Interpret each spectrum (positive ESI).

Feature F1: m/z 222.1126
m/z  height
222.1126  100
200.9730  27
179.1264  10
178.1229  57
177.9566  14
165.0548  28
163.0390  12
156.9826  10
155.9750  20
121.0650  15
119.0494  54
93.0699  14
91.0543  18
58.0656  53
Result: Ion formula C12H16NO3+; adduct and structure open. Confidence 1.00. tR 651 s.

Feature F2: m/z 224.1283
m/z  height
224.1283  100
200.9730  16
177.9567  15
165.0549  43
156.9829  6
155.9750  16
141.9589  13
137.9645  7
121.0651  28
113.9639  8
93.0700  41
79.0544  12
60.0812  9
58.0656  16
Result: Ion formula C12H18NO3+; adduct and structure open. Confidence 1.00. tR 664 s.

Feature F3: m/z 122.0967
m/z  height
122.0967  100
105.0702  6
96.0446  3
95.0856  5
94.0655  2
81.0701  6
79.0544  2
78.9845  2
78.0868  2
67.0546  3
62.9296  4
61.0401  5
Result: Ion formula C8H12N+; adduct and structure open. Confidence 0.96. tR 636 s.

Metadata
MS platform: Q Exactive
Run type: pooled QC
Project: Nicotine Feeding Response Metabolomics
